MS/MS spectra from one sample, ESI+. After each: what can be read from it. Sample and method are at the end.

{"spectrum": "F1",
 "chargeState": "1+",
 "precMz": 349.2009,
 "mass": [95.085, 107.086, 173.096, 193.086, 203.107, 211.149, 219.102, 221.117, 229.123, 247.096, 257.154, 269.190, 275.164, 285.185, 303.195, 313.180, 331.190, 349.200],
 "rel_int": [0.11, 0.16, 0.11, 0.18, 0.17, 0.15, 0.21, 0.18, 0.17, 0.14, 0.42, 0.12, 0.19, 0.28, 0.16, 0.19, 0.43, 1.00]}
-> The ion is C20H29O5+. Confidence 1.00. Observed at 8.9 min.
Annotated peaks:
- 349.200 C20H29O5+ (precursor)
- 331.190 C20H27O4+ (loss of H2O)
- 313.180 C20H25O3+ (loss of 2 H2O)
- 303.195 C19H27O3+ (loss of CH2O2)
- 285.185 C19H25O2+ (loss of CH2O2 + H2O)
- 275.164 C17H23O3+ (loss of C3H6O2)
- 269.190 C19H25O+ (loss of CH4O4)
- 257.154 C17H21O2+ (loss of C3H8O3)
- 247.096 C14H15O4+ (loss of C6H14O)
- 229.123 C15H17O2+ (loss of C5H12O3)
- 221.117 C13H17O3+ (loss of C7H12O2)
- 219.102 C13H15O3+ (loss of C7H14O2)
- 211.149 C16H19+ (loss of C4H10O5)
- 203.107 C13H15O2+ (loss of C7H14O3)
- 193.086 C11H13O3+ (loss of C9H16O2)
- 173.096 C12H13O+ (loss of C8H16O4)
- 107.086 C8H11+
- 95.085 C7H11+

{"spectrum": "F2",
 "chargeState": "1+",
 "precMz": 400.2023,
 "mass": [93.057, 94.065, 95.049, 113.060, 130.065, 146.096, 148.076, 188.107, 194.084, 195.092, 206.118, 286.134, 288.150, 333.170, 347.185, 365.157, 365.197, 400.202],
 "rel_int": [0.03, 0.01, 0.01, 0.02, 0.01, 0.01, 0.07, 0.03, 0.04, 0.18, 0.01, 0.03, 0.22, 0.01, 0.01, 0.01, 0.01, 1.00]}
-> Formula only (level 4): C25H25N3O2, [M+H]+. Observed at 7.6 min.
Annotated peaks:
- 400.202 C25H26N3O2+ (precursor)
- 288.150 C19H18N3+ (loss of C6H8O2)
- 286.134 C19H16N3+ (loss of C6H10O2)
- 195.092 C13H11N2+
- 194.084 C13H10N2+•
- 188.107 C12H14NO+
- 148.076 C9H10NO+
- 113.060 C6H9O2+
- 95.049 C6H7O+
- 93.057 C6H7N+•

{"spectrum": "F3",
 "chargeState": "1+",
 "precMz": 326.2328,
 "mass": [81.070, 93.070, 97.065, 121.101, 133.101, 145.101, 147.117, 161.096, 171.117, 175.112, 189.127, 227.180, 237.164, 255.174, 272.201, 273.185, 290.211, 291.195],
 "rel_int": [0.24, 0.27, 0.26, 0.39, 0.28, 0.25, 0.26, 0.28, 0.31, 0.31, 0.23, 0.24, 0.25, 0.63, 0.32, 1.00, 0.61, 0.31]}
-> The ion is C18H32NO4+. Confidence 0.99. Observed at 7.9 min.
Annotated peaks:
- 291.195 C18H27O3+ (loss of H2O + NH3)
- 290.211 C18H28NO2+ (loss of 2 H2O)
- 273.185 C18H25O2+ (loss of 2 H2O + NH3)
- 272.201 C18H26NO+ (loss of 3 H2O)
- 255.174 C18H23O+ (loss of H9NO3)
- 237.164 C18H21+ (loss of H11NO4)
- 227.180 C17H23+ (loss of CH9NO4)
- 175.112 C12H15O+ (loss of C6H17NO3)
- 171.117 C13H15+ (loss of C5H17NO4)
- 161.096 C11H13O+ (loss of C7H19NO3)
- 147.117 C11H15+ (loss of C7H17NO4)
- 145.101 C11H13+ (loss of C7H19NO4)
- 133.101 C10H13+ (loss of C8H19NO4)
- 121.101 C9H13+
- 97.065 C6H9O+
- 93.070 C7H9+
- 81.070 C6H9+

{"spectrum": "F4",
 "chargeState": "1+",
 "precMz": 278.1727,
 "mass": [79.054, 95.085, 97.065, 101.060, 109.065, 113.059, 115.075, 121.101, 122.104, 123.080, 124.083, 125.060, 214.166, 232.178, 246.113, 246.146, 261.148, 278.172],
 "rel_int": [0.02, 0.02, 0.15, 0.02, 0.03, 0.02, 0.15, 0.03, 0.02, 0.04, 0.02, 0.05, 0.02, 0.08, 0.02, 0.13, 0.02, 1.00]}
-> The ion is C14H25NNaO3+. Another ion of the same compound would help confirm this. Confidence 0.98. Observed at 8.0 min.
Annotated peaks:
- 278.172 C14H25NNaO3+ (precursor)
- 246.146 C13H21NNaO2+ (loss of CH4O)
- 125.060 C7H9O2+ (loss of C7H16NNaO)
- 123.080 C8H11O+ (loss of C6H14NNaO2)
- 121.101 C9H13+ (loss of C5H12NNaO3)
- 115.075 C6H11O2+ (loss of C8H14NNaO)
- 113.059 C6H9O2+ (loss of C8H16NNaO)
- 109.065 C7H9O+ (loss of C7H16NNaO2)
- 101.060 C5H9O2+ (loss of C9H16NNaO)
- 97.065 C6H9O+ (loss of C8H16NNaO2)
- 95.085 C7H11+ (loss of C7H14NNaO3)
- 79.054 C6H7+ (loss of C8H18NNaO3)

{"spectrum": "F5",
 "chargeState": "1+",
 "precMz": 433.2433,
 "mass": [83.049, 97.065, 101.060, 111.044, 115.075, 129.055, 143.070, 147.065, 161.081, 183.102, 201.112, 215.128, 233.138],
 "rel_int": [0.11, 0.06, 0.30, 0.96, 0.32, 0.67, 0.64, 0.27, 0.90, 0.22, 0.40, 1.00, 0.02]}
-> C21H37O9+; most likely C21H36O9 as [M+H]+. No structure assigned. Confidence 0.75. Observed at 8.8 min.
Annotated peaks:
- 215.128 C11H19O4+
- 201.112 C10H17O4+
- 183.102 C10H15O3+
- 161.081 C7H13O4+
- 147.065 C6H11O4+
- 143.070 C7H11O3+
- 129.055 C6H9O3+
- 115.075 C6H11O2+
- 111.044 C6H7O2+
- 101.060 C5H9O2+
- 97.065 C6H9O+
- 83.049 C5H7O+

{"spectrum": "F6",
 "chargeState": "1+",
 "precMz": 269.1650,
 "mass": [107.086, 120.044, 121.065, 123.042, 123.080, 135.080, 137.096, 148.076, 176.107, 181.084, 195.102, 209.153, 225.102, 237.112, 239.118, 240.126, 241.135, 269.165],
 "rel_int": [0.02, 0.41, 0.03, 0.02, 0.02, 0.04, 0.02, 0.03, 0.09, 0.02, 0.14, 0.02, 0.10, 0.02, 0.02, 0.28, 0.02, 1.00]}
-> C17H21N2O+; most likely C17H20N2O as [M+H]+. No structure assigned. Likely class: Benzene and substituted derivatives. Confidence 0.92. Observed at 8.2 min.
Annotated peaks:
- 269.165 C17H21N2O+ (precursor)
- 241.135 C15H17N2O+ (loss of C2H4)
- 240.126 C15H16N2O+•
- 239.118 C15H15N2O+ (loss of C2H6)
- 225.102 C14H13N2O+ (loss of C3H8)
- 176.107 C11H14NO+ (loss of C6H7N)
- 148.076 C9H10NO+ (loss of C8H11N)
- 135.080 C9H11O+ (loss of C8H10N2)
- 123.080 C8H11O+ (loss of C9H10N2)
- 121.065 C8H9O+ (loss of C9H12N2)
- 120.044 C7H6NO+ (loss of C10H15N)
- 107.086 C8H11+ (loss of C9H10N2O)

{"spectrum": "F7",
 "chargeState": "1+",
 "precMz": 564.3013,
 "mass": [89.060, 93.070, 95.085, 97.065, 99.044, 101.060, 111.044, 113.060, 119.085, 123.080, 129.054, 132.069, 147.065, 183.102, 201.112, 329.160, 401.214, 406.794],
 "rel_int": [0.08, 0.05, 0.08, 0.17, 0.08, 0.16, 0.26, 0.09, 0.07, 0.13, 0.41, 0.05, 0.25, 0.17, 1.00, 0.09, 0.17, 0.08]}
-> C26H46NO12+; most likely C26H42O12 as [M+NH4]+. No structure assigned. Likely class: Carboxylic acids and derivatives. Confidence 0.95. Observed at 8.8 min.
Candidates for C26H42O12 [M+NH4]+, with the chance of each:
- O=C(O)CCCCC(=O)OCCCCOC(=O)CCCCC(=O)OCCCCOC(=O)CCCCC(=O)O (in silico), p=18%
- none of these, p=82%
Annotated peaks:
- 329.160 C16H25O7+
- 201.112 C10H17O4+
- 183.102 C10H15O3+
- 147.065 C6H11O4+
- 129.054 C6H9O3+
- 123.080 C8H11O+
- 119.085 C9H11+
- 113.060 C6H9O2+
- 111.044 C6H7O2+
- 101.060 C5H9O2+
- 99.044 C5H7O2+
- 97.065 C6H9O+
- 95.085 C7H11+
- 93.070 C7H9+
- 89.060 C4H9O2+

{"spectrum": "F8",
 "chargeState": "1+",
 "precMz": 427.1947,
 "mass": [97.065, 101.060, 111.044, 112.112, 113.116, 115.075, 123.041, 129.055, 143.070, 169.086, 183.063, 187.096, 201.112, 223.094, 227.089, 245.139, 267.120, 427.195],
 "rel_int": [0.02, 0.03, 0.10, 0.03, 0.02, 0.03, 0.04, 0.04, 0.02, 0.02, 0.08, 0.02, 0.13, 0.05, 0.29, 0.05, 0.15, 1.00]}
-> C19H32NaO9+; most likely C19H32O9 as [M+Na]+. No structure assigned. Confidence 0.95. Observed at 8.1 min.
Annotated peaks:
- 427.195 C19H32NaO9+ (precursor)
- 267.120 C12H20NaO5+ (loss of C7H12O4)
- 245.139 C12H21O5+ (loss of C7H11NaO4)
- 227.089 C9H16NaO5+
- 223.094 C10H16NaO4+
- 201.112 C10H17O4+
- 187.096 C9H15O4+
- 183.063 C7H12NaO4+
- 169.086 C9H13O3+
- 143.070 C7H11O3+
- 129.055 C6H9O3+
- 123.041 C5H8NaO2+
- 115.075 C6H11O2+
- 111.044 C6H7O2+
- 101.060 C5H9O2+
- 97.065 C6H9O+

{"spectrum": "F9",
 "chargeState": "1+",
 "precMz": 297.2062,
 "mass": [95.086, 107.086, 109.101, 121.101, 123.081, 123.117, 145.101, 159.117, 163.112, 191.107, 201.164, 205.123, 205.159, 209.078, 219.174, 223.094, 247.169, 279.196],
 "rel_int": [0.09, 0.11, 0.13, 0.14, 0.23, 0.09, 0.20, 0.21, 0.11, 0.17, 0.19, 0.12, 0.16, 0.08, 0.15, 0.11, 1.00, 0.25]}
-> The ion is C17H29O4+. Confidence 1.00. Observed at 9.2 min.
Annotated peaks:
- 279.196 C17H27O3+ (loss of H2O)
- 247.169 C16H23O2+ (loss of CH6O2)
- 219.174 C15H23O+ (loss of C2H6O3)
- 205.159 C14H21O+ (loss of C3H8O3)
- 201.164 C15H21+ (loss of C2H8O4)
- 163.112 C11H15O+ (loss of C6H14O3)
- 159.117 C12H15+ (loss of C5H14O4)
- 145.101 C11H13+ (loss of C6H16O4)
- 123.117 C9H15+ (loss of C8H14O4)
- 123.081 C8H11O+ (loss of C9H18O3)
- 121.101 C9H13+ (loss of C8H16O4)
- 109.101 C8H13+ (loss of C9H16O4)
- 107.086 C8H11+ (loss of C9H18O4)
- 95.086 C7H11+

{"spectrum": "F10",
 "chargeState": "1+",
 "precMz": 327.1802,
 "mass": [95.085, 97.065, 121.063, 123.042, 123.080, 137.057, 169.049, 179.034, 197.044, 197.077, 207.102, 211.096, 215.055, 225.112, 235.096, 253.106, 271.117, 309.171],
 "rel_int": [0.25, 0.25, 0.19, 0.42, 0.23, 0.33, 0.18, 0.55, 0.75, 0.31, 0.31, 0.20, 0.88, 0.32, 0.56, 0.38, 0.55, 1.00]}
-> C17H27O6+; most likely C17H26O6 as [M+H]+. No structure assigned. Confidence 0.90. Observed at 7.8 min.
Annotated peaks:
- 309.171 C17H25O5+ (loss of H2O)
- 271.117 C13H19O6+ (loss of C4H8)
- 225.112 C12H17O4+ (loss of C5H10O2)
- 215.055 C9H11O6+ (loss of C8H16)
- 211.096 C11H15O4+ (loss of C6H12O2)
- 207.102 C12H15O3+ (loss of C5H12O3)
- 197.044 C9H9O5+ (loss of C8H18O)
- 179.034 C9H7O4+ (loss of C8H20O2)
- 169.049 C8H9O4+ (loss of C9H18O2)
- 123.080 C8H11O+
- 97.065 C6H9O+
- 95.085 C7H11+

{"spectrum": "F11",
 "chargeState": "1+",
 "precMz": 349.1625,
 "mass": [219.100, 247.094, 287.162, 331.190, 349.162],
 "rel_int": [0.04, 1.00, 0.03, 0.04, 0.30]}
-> C17H26NaO6+; most likely C17H26O6 as [M+Na]+. No structure assigned. Confidence 0.95. Observed at 8.1 min.
Annotated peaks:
- 349.162 C17H26NaO6+ (precursor)
- 247.094 C12H16NaO4+ (loss of C5H10O2)

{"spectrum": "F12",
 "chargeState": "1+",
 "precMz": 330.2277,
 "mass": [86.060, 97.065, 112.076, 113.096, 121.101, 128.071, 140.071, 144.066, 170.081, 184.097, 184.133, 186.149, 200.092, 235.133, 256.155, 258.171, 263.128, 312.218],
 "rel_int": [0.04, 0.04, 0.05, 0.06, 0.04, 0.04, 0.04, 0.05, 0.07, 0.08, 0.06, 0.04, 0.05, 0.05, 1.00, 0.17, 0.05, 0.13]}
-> The ion is C17H32NO5+. Confidence 0.95. Observed at 7.9 min.
Annotated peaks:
- 312.218 C17H30NO4+ (loss of H2O)
- 258.171 C13H24NO4+ (loss of C4H8O)
- 256.155 C13H22NO4+ (loss of C4H10O)
- 235.133 C14H19O3+ (loss of C3H13NO2)
- 200.092 C9H14NO4+ (loss of C8H18O)
- 186.149 C10H20NO2+ (loss of C7H12O3)
- 184.133 C10H18NO2+ (loss of C7H14O3)
- 184.097 C9H14NO3+ (loss of C8H18O2)
- 170.081 C8H12NO3+ (loss of C9H20O2)
- 144.066 C6H10NO3+ (loss of C11H22O2)
- 128.071 C6H10NO2+
- 113.096 C7H13O+
- 112.076 C6H10NO+
- 97.065 C6H9O+
- 86.060 C4H8NO+

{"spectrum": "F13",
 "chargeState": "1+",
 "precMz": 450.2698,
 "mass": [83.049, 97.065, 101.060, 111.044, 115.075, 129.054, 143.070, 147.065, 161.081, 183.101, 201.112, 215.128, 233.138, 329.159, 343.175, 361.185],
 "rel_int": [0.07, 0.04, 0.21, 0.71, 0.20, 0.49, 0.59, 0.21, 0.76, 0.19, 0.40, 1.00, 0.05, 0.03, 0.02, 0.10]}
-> C21H40NO9+; most likely C21H36O9 as [M+NH4]+. No structure assigned. Confidence 0.98. Observed at 8.8 min.
Annotated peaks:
- 361.185 C17H29O8+ (loss of C4H11NO)
- 233.138 C11H21O5+
- 215.128 C11H19O4+
- 201.112 C10H17O4+
- 183.101 C10H15O3+
- 161.081 C7H13O4+
- 147.065 C6H11O4+
- 143.070 C7H11O3+
- 129.054 C6H9O3+
- 115.075 C6H11O2+
- 111.044 C6H7O2+
- 101.060 C5H9O2+
- 97.065 C6H9O+
- 83.049 C5H7O+

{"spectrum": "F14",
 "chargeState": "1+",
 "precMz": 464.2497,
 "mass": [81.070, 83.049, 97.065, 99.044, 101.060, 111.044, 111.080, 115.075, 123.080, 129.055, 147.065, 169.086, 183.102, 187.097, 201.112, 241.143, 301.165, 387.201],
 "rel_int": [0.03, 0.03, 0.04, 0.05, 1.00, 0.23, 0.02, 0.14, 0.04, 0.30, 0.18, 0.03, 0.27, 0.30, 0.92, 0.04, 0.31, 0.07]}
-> C21H38NO10+; most likely C21H34O10 as [M+NH4]+. No structure assigned. Likely class: Carboxylic acids and derivatives. Confidence 0.94. Observed at 8.9 min.
Annotated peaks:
- 387.201 C19H31O8+ (loss of C2H7NO2)
- 301.165 C15H25O6+ (loss of C6H13NO4)
- 201.112 C10H17O4+
- 187.097 C9H15O4+
- 183.102 C10H15O3+
- 147.065 C6H11O4+
- 129.055 C6H9O3+
- 115.075 C6H11O2+
- 111.044 C6H7O2+
- 101.060 C5H9O2+
- 99.044 C5H7O2+
- 97.065 C6H9O+

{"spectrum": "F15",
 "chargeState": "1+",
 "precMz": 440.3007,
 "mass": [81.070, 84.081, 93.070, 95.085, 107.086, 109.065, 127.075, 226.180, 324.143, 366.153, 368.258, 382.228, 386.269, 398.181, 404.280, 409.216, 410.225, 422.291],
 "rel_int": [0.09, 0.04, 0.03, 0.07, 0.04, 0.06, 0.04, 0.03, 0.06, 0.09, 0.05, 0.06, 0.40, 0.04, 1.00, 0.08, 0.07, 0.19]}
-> The ion is C24H42NO6+. Confidence 1.00. Observed at 8.4 min.
Annotated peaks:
- 422.291 C24H40NO5+ (loss of H2O)
- 404.280 C24H38NO4+ (loss of 2 H2O)
- 386.269 C24H36NO3+ (loss of 3 H2O)
- 368.258 C24H34NO2+ (loss of H8O4)
- 127.075 C7H11O2+
- 109.065 C7H9O+
- 95.085 C7H11+
- 81.070 C6H9+

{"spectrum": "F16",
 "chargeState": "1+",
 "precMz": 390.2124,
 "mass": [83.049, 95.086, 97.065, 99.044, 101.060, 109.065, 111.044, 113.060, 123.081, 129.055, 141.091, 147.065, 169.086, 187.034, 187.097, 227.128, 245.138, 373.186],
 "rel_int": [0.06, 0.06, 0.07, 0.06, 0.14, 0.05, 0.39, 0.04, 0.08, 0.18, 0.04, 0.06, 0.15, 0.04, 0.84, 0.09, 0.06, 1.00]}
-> The ion is C18H32NO8+. Likely class: Carboxylic acids and derivatives. Confidence 1.00. Observed at 9.1 min.
Annotated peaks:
- 373.186 C18H29O8+ (loss of NH3)
- 245.138 C12H21O5+ (loss of C6H11NO3)
- 227.128 C12H19O4+ (loss of C6H13NO4)
- 187.097 C9H15O4+
- 169.086 C9H13O3+
- 147.065 C6H11O4+
- 141.091 C8H13O2+
- 129.055 C6H9O3+
- 123.081 C8H11O+
- 113.060 C6H9O2+
- 111.044 C6H7O2+
- 109.065 C7H9O+
- 101.060 C5H9O2+
- 99.044 C5H7O2+
- 97.065 C6H9O+
- 95.086 C7H11+
- 83.049 C5H7O+

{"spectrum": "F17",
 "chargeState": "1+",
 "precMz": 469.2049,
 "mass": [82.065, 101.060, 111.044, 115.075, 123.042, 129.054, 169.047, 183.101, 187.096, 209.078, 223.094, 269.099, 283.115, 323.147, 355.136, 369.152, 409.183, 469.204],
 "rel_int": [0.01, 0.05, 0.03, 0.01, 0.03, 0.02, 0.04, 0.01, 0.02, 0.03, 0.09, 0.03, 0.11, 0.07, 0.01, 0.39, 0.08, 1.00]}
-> C21H34NaO10+; most likely C21H34O10 as [M+Na]+. No structure assigned. Likely class: Carboxylic acids and derivatives. Confidence 0.98. Observed at 8.8 min.
Annotated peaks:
- 469.204 C21H34NaO10+ (precursor)
- 409.183 C19H30NaO8+ (loss of C2H4O2)
- 369.152 C16H26NaO8+ (loss of C5H8O2)
- 323.147 C15H24NaO6+ (loss of C6H10O4)
- 283.115 C12H20NaO6+ (loss of C9H14O4)
- 269.099 C11H18NaO6+
- 223.094 C10H16NaO4+
- 209.078 C9H14NaO4+
- 187.096 C9H15O4+
- 169.047 C6H10NaO4+
- 129.054 C6H9O3+
- 123.042 C5H8NaO2+
- 111.044 C6H7O2+
- 101.060 C5H9O2+

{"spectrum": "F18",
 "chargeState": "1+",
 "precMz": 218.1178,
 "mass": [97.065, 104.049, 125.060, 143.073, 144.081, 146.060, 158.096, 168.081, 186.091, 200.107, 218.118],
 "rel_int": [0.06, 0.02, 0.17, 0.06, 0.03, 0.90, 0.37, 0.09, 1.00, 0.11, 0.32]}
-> C13H16NO2+; most likely C13H15NO2 as [M+H]+. No structure assigned. Confidence 0.77. Observed at 7.7 min.
Annotated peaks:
- 218.118 C13H16NO2+ (precursor)
- 200.107 C13H14NO+ (loss of H2O)
- 186.091 C12H12NO+ (loss of CH4O)
- 168.081 C12H10N+ (loss of CH6O2)
- 158.096 C11H12N+ (loss of C2H4O2)
- 146.060 C9H8NO+ (loss of C4H8O)
- 125.060 C7H9O2+ (loss of C6H7N)
- 97.065 C6H9O+ (loss of C7H7NO)

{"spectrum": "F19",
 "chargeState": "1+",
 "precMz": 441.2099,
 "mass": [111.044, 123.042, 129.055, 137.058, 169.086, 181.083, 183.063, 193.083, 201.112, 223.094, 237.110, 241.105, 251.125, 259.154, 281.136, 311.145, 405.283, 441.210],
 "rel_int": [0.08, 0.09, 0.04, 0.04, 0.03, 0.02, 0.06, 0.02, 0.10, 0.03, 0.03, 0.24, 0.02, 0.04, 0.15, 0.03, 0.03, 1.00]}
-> C20H34NaO9+; most likely C20H34O9 as [M+Na]+. No structure assigned. Confidence 0.95. Observed at 8.5 min.
Annotated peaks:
- 441.210 C20H34NaO9+ (precursor)
- 281.136 C13H22NaO5+ (loss of C7H12O4)
- 259.154 C13H23O5+ (loss of C7H11NaO4)
- 251.125 C12H20NaO4+ (loss of C8H14O5)
- 241.105 C10H18NaO5+
- 237.110 C11H18NaO4+
- 223.094 C10H16NaO4+
- 201.112 C10H17O4+
- 193.083 C9H14NaO3+
- 183.063 C7H12NaO4+
- 181.083 C8H14NaO3+
- 169.086 C9H13O3+
- 137.058 C6H10NaO2+
- 129.055 C6H9O3+
- 123.042 C5H8NaO2+
- 111.044 C6H7O2+

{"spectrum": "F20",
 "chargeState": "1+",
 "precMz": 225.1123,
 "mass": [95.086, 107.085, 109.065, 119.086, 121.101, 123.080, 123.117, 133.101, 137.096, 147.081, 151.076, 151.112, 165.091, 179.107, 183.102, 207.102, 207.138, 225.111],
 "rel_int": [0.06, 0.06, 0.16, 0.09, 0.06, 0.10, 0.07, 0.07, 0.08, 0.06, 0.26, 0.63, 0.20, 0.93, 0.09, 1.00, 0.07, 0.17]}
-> Level 3: related to the [M+H]+ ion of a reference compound, CC(C(=O)O)=C1CCC2(C)CCC(O)C(C)C2C1=O, with -C3H6 (-42.0470 Da). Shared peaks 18, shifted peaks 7. That gives C12H16O4 ([M+H]+). The scaffold is a hypothesis. Observed at 8.2 min.
Annotated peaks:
- 225.111 C12H17O4+ (precursor)
- 207.102 C12H15O3+ (loss of H2O)
- 179.107 C11H15O2+ (loss of CH2O2)
- 165.091 C10H13O2+ (loss of C2H4O2)
- 151.112 C10H15O+ (loss of C2H2O3)
- 147.081 C10H11O+ (loss of C2H6O3)
- 137.096 C9H13O+ (loss of C3H4O3)
- 133.101 C10H13+ (loss of C2H4O4)
- 123.080 C8H11O+ (loss of C4H6O3)
- 121.101 C9H13+ (loss of C3H4O4)
- 119.086 C9H11+ (loss of C3H6O4)
- 109.065 C7H9O+ (loss of C5H8O3)
- 107.085 C8H11+ (loss of C4H6O4)
- 95.086 C7H11+ (loss of C5H6O4)

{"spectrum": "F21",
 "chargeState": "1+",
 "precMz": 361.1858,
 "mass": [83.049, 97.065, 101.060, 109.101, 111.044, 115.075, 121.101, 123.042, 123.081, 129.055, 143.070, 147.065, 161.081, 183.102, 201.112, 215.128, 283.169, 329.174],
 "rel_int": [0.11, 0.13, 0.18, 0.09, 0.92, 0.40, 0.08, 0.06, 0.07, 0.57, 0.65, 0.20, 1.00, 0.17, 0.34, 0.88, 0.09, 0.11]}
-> C17H29O8+; most likely C17H28O8 as [M+H]+. No structure assigned. Confidence 0.95. Observed at 8.8 min.
Annotated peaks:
- 215.128 C11H19O4+ (loss of C6H10O4)
- 201.112 C10H17O4+ (loss of C7H12O4)
- 183.102 C10H15O3+ (loss of C7H14O5)
- 161.081 C7H13O4+
- 147.065 C6H11O4+
- 143.070 C7H11O3+
- 129.055 C6H9O3+
- 123.081 C8H11O+
- 121.101 C9H13+
- 115.075 C6H11O2+
- 111.044 C6H7O2+
- 109.101 C8H13+
- 101.060 C5H9O2+
- 97.065 C6H9O+
- 83.049 C5H7O+

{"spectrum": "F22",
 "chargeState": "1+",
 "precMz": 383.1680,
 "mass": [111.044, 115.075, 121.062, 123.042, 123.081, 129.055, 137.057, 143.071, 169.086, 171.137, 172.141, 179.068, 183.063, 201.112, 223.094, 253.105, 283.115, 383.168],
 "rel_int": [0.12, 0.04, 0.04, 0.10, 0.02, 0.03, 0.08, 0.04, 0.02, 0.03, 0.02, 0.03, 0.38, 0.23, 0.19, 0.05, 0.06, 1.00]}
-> C17H28NaO8+; most likely C17H28O8 as [M+Na]+. No structure assigned. Confidence 0.94. Observed at 9.2 min.
Annotated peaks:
- 383.168 C17H28NaO8+ (precursor)
- 283.115 C12H20NaO6+ (loss of C5H8O2)
- 253.105 C11H18NaO5+ (loss of C6H10O3)
- 223.094 C10H16NaO4+ (loss of C7H12O4)
- 201.112 C10H17O4+ (loss of C7H11NaO4)
- 183.063 C7H12NaO4+
- 179.068 C8H12NaO3+
- 171.137 C10H19O2+
- 169.086 C9H13O3+
- 143.071 C7H11O3+
- 137.057 C6H10NaO2+
- 129.055 C6H9O3+
- 123.081 C8H11O+
- 123.042 C5H8NaO2+
- 121.062 C6H10NaO+
- 115.075 C6H11O2+
- 111.044 C6H7O2+

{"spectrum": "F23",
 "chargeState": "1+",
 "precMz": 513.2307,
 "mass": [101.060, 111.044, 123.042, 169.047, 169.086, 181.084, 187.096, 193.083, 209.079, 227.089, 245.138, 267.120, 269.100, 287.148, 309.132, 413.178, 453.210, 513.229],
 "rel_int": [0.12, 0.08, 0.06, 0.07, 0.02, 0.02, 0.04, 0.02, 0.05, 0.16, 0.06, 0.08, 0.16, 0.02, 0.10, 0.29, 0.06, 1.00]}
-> C23H38NaO11+; most likely C23H38O11 as [M+Na]+. No structure assigned. Confidence 0.95. Observed at 8.9 min.
Annotated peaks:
- 513.229 C23H38NaO11+ (precursor)
- 453.210 C21H34NaO9+ (loss of C2H4O2)
- 413.178 C18H30NaO9+ (loss of C5H8O2)
- 309.132 C14H22NaO6+
- 287.148 C14H23O6+
- 269.100 C11H18NaO6+
- 267.120 C12H20NaO5+
- 245.138 C12H21O5+
- 227.089 C9H16NaO5+
- 209.079 C9H14NaO4+
- 193.083 C9H14NaO3+
- 181.084 C8H14NaO3+
- 169.086 C9H13O3+
- 169.047 C6H10NaO4+
- 123.042 C5H8NaO2+
- 111.044 C6H7O2+
- 101.060 C5H9O2+

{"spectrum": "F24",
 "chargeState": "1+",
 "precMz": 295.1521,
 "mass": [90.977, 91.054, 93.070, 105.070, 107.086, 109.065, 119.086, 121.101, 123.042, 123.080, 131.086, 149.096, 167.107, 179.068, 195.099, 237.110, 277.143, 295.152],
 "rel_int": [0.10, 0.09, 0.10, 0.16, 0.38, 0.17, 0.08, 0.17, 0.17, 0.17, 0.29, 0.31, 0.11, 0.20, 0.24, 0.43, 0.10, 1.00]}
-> The ion is C14H24NaO5+. Another ion of the same compound would help confirm this. Confidence 0.94. Observed at 8.2 min.
Annotated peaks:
- 295.152 C14H24NaO5+ (precursor)
- 237.110 C11H18NaO4+ (loss of C3H6O)
- 195.099 C9H16NaO3+ (loss of C5H8O2)
- 179.068 C8H12NaO3+ (loss of C6H12O2)
- 167.107 C10H15O2+ (loss of C4H9NaO3)
- 149.096 C10H13O+ (loss of C4H11NaO4)
- 131.086 C10H11+ (loss of C4H13NaO5)
- 123.080 C8H11O+ (loss of C6H13NaO4)
- 123.042 C5H8NaO2+ (loss of C9H16O3)
- 121.101 C9H13+ (loss of C5H11NaO5)
- 119.086 C9H11+ (loss of C5H13NaO5)
- 109.065 C7H9O+ (loss of C7H15NaO4)
- 107.086 C8H11+ (loss of C6H13NaO5)
- 105.070 C8H9+ (loss of C6H15NaO5)
- 93.070 C7H9+
- 91.054 C7H7+

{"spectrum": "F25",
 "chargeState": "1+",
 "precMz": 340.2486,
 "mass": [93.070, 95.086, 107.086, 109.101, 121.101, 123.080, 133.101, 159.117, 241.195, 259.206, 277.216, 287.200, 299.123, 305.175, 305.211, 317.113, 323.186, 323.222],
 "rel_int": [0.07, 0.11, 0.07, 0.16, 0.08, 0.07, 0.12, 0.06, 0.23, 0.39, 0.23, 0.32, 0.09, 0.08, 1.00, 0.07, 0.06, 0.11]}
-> C19H34NO4+; most likely C19H30O4 as [M+NH4]+. No structure assigned. Confidence 0.96. Observed at 9.0 min.
Annotated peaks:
- 323.222 C19H31O4+ (loss of NH3)
- 305.211 C19H29O3+ (loss of H2O + NH3)
- 287.200 C19H27O2+ (loss of 2 H2O + NH3)
- 277.216 C18H29O2+ (loss of CH5NO2)
- 259.206 C18H27O+ (loss of CH7NO3)
- 241.195 C18H25+ (loss of CH9NO4)
- 159.117 C12H15+ (loss of C7H19NO4)
- 133.101 C10H13+
- 123.080 C8H11O+
- 121.101 C9H13+
- 109.101 C8H13+
- 107.086 C8H11+
- 95.086 C7H11+
- 93.070 C7H9+

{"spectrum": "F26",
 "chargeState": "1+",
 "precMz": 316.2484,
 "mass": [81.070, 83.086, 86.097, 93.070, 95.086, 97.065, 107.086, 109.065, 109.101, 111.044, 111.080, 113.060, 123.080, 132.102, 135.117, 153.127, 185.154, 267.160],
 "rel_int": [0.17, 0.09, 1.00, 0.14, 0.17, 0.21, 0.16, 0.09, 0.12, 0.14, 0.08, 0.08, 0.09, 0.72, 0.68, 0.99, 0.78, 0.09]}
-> Best ion formula, uncertain: C17H34NO4+. Confidence 0.52. Observed at 8.3 min.
Annotated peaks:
- 185.154 C11H21O2+ (loss of C6H13NO2)
- 153.127 C10H17O+ (loss of C7H17NO3)
- 135.117 C10H15+ (loss of C7H19NO4)
- 132.102 C6H14NO2+ (loss of C11H20O2)
- 123.080 C8H11O+ (loss of C9H23NO3)
- 113.060 C6H9O2+
- 111.080 C7H11O+
- 111.044 C6H7O2+
- 109.101 C8H13+
- 109.065 C7H9O+
- 107.086 C8H11+
- 97.065 C6H9O+
- 95.086 C7H11+
- 93.070 C7H9+
- 86.097 C5H12N+
- 83.086 C6H11+
- 81.070 C6H9+

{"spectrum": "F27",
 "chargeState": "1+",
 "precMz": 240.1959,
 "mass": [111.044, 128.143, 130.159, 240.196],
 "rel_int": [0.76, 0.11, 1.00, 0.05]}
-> C14H26NO2+; most likely C14H25NO2 as [M+H]+. No structure assigned. Confidence 0.92. Observed at 8.7 min.
Candidates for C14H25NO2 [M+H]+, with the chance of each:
- [5-[(octylamino)methyl]furan-2-yl]methanol, CCCCCCCCNCc1ccc(CO)o1, p=45%
- [5-[(dibutylamino)methyl]furan-2-yl]methanol, CCCCN(CCCC)Cc1ccc(CO)o1, p=24%
- [5-[[bis(2-methylpropyl)amino]methyl]furan-2-yl]methanol, CC(C)CN(Cc1ccc(CO)o1)CC(C)C, p=4%
- none of these, p=27%
Annotated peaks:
- 240.196 C14H26NO2+ (precursor)
- 130.159 C8H20N+ (loss of C6H6O2)
- 128.143 C8H18N+ (loss of C6H8O2)
- 111.044 C6H7O2+ (loss of C8H19N)

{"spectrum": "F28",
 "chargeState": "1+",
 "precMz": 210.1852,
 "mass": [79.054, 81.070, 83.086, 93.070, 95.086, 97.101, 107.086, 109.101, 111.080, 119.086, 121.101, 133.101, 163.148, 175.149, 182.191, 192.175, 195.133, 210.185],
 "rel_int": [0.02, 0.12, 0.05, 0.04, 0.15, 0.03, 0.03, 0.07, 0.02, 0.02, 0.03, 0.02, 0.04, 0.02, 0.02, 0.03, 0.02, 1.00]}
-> The ion is C13H24NO+. Confidence 1.00. Observed at 9.1 min.
Annotated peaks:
- 210.185 C13H24NO+ (precursor)
- 192.175 C13H22N+ (loss of H2O)
- 182.191 C12H24N+ (loss of CO)
- 175.149 C13H19+ (loss of H2O + NH3)
- 163.148 C12H19+ (loss of CH5NO)
- 133.101 C10H13+ (loss of C3H11NO)
- 121.101 C9H13+ (loss of C4H11NO)
- 111.080 C7H11O+ (loss of C6H13N)
- 109.101 C8H13+ (loss of C5H11NO)
- 107.086 C8H11+ (loss of C5H13NO)
- 97.101 C7H13+ (loss of C6H11NO)
- 95.086 C7H11+ (loss of C6H13NO)
- 93.070 C7H9+ (loss of C6H15NO)
- 83.086 C6H11+ (loss of C7H13NO)
- 81.070 C6H9+ (loss of C7H15NO)
- 79.054 C6H7+ (loss of C7H17NO)

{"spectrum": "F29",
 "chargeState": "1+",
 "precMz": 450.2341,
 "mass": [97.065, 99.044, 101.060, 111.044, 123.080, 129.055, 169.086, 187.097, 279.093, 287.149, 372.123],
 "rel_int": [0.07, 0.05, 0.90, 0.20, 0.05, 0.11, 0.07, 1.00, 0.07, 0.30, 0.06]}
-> C20H36NO10+; most likely C20H32O10 as [M+NH4]+. No structure assigned. Likely class: Carboxylic acids and derivatives. Confidence 0.90. Observed at 8.4 min.
Annotated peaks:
- 287.149 C14H23O6+ (loss of C6H13NO4)
- 187.097 C9H15O4+
- 169.086 C9H13O3+
- 129.055 C6H9O3+
- 123.080 C8H11O+
- 111.044 C6H7O2+
- 101.060 C5H9O2+
- 99.044 C5H7O2+
- 97.065 C6H9O+

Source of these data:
Source given for the study: environmental samples
MS platform: Q Exactive
Preparation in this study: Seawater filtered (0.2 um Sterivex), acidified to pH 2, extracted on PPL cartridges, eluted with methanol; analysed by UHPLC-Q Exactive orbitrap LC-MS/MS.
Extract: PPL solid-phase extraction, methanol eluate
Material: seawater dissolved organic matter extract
Setting: dark incubation experiment
Project: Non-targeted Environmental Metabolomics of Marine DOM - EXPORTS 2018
